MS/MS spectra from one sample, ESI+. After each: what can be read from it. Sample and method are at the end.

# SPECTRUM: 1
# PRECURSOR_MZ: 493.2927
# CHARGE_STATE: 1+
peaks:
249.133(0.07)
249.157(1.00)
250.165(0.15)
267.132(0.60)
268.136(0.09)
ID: Unassigned. tR 81 s.

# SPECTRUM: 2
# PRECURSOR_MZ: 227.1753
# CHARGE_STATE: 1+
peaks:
83.086(0.04)
100.112(1.00) (C6H14N+)
101.116(0.08)
209.165(0.29) (C12H21N2O+ (loss of H2O))
210.168(0.05)
227.175(0.45) (C12H23N2O2+ precursor)
ID: Ion formula C12H23N2O2+; adduct and structure open. tR 81 s.

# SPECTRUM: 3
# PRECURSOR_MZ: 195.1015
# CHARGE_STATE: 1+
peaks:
79.055(0.06)
81.071(0.08) (C6H9+)
89.060(0.18)
91.056(0.09)
93.071(0.14)
95.050(0.12) (C6H7O+)
95.087(0.06)
99.046(0.10)
105.071(0.11)
107.050(0.07) (C7H7O+ (loss of C4H8O2))
107.086(0.37) (C8H11+ (loss of C3H4O3))
109.065(0.15) (C7H9O+ (loss of C4H6O2))
121.101(0.11)
123.081(0.08)
131.086(0.27) (C10H11+ (loss of CH2O2 + H2O))
133.103(0.11)
135.044(0.20) (C8H7O2+ (loss of C3H8O))
135.081(0.27)
137.060(0.16) (C8H9O2+ (loss of C3H6O))
137.098(0.06)
149.096(0.33) (C10H13O+ (loss of CH2O2))
151.075(0.14) (C9H11O2+ (loss of C2H4O))
153.091(0.12) (C9H13O2+ (loss of C2H2O))
172.952(0.07)
177.091(0.38) (C11H13O2+ (loss of H2O))
178.097(0.06)
179.070(0.09)
195.101(1.00) (C11H15O3+ precursor)
ID: Ion formula C11H15O3+; adduct and structure open. tR 86 s.

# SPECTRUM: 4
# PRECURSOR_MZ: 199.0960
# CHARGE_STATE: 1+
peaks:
83.050(0.05) (C5H7O+)
91.055(0.08) (C7H7+)
93.070(0.16) (C7H9+)
95.050(0.20) (C6H7O+)
95.086(0.03)
97.065(0.05) (C6H9O+)
99.044(0.10) (C5H7O2+)
102.092(0.16)
103.055(0.04)
107.086(0.03)
109.065(0.03)
111.081(0.05) (C7H11O+ (loss of C3H4O3))
121.065(0.20) (C8H9O+ (loss of C2H6O3))
123.044(0.03)
123.081(0.03)
128.952(0.04)
135.080(0.07)
139.075(0.08) (C8H11O2+ (loss of C2H4O2))
140.047(0.07)
149.060(0.07) (C9H9O2+ (loss of CH6O2))
153.091(0.07) (C9H13O2+ (loss of CH2O2))
154.088(0.07)
155.070(0.04)
163.075(0.06) (C10H11O2+ (loss of 2 H2O))
166.062(0.10) (C9H10O3+•)
181.086(1.00) (C10H13O3+ (loss of H2O))
182.090(0.13)
199.094(0.09)
ID: Ion formula C10H15O4+; adduct and structure open. tR 86 s.

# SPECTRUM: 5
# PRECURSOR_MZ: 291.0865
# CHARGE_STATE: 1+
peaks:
85.065(0.10)
86.097(0.08)
95.050(0.03) (C6H7O+)
121.103(0.04)
123.044(0.60) (C7H7O2+)
124.048(0.02)
139.039(1.00) (C7H7O3+)
140.043(0.11)
147.044(0.22) (C9H7O2+)
149.098(0.03)
151.041(0.05)
151.077(0.05)
161.062(0.05)
165.055(0.16) (C9H9O3+)
167.109(0.15)
168.111(0.03)
179.073(0.03)
207.066(0.10) (C11H11O4+ (loss of C4H4O2))
250.118(0.02)
291.091(0.05)
ID: Putatively epicatechin (C15H14O6, [M+H]+): Oc1cc(O)c2c(c1)OC(c1ccc(O)c(O)c1)C(O)C2 The spectrum does not separate it from 3`,4,4`,5,7-Pentahydroxyflavan (Oc1cc(O)c2c(c1)OC(c1ccc(O)c(O)c1)CC2O). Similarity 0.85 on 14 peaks. tR 87 s.

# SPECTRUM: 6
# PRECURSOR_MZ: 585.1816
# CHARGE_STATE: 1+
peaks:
123.044(0.40) (C7H7O2+)
124.049(0.03)
139.039(1.00) (C7H7O3+)
140.042(0.09)
147.044(0.10) (C9H7O2+)
151.041(0.03)
163.041(0.04)
165.057(0.17)
273.078(0.02)
291.055(0.03)
291.086(0.50) (C15H15O6+)
292.090(0.12)
383.130(0.06)
ID: Likely formula C26H32O15 ([M+H]+, ion C26H33O15+). tR 88 s.

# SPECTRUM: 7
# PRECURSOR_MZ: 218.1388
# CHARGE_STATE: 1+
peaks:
81.070(0.02)
93.071(0.02)
95.086(0.04)
97.066(0.02)
99.044(0.29) (C5H7O2+)
100.049(0.02)
123.080(0.08)
125.060(0.04)
127.075(0.06) (C7H11O2+ (loss of C3H9NO2))
137.096(0.05) (C9H13O+ (loss of CH7NO3))
141.093(0.04)
147.081(0.02)
155.107(0.14) (C9H15O2+ (loss of CH5NO2))
165.091(0.24) (C10H13O2+ (loss of 2 H2O + NH3))
166.095(0.03)
183.102(1.00) (C10H15O3+ (loss of H2O + NH3))
184.105(0.14)
194.946(0.07)
197.051(0.02)
ID: Likely formula C10H16O4 ([M+NH4]+, ion C10H20NO4+). tR 89 s.
Chance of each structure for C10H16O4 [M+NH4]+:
- 6,9-dioxo-decanoic acid, CC(=O)CCC(=O)CCCCC(=O)O: 18%
- something else: 82%

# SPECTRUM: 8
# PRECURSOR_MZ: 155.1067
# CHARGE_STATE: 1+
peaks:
79.055(0.07) (C6H7+ (loss of C3H8O2))
81.070(0.12) (C6H9+ (loss of C3H6O2))
83.050(0.05) (C5H7O+ (loss of C4H8O))
83.086(0.03)
85.065(0.13) (C5H9O+ (loss of C4H6O))
90.948(0.05)
91.055(0.05) (C7H7+ (loss of C2H8O2))
93.070(0.18) (C7H9+ (loss of C2H6O2))
95.050(0.28) (C6H7O+ (loss of C3H8O))
95.086(0.40) (C7H11+ (loss of C2H4O2))
97.065(1.00) (C6H9O+ (loss of C3H6O))
98.069(0.05)
99.044(0.49) (C5H7O2+ (loss of C4H8))
100.048(0.03)
107.086(0.04)
109.065(0.17) (C7H9O+ (loss of C2H6O))
109.101(0.18) (C8H13+ (loss of CH2O2))
111.045(0.06) (C6H7O2+ (loss of C3H8))
111.081(0.16) (C7H11O+ (loss of C2H4O))
113.964(0.22)
119.086(0.04) (C9H11+ (loss of 2 H2O))
127.075(0.04) (C7H11O2+ (loss of C2H4))
131.974(0.09)
137.023(0.05)
137.060(0.05)
137.096(0.20) (C9H13O+ (loss of H2O))
139.075(0.10) (C8H11O2+ (loss of CH4))
155.107(0.82) (C9H15O2+ precursor)
ID: Ion formula C9H15O2+; adduct and structure open. tR 91 s.

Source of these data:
Listed for the study as a whole: Homo sapiens, environmental samples
Instrument: Orbitrap (Q-Exactive)
Preparation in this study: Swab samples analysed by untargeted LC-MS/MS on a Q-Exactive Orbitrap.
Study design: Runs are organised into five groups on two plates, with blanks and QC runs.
Sample metadata: material: swab
Repository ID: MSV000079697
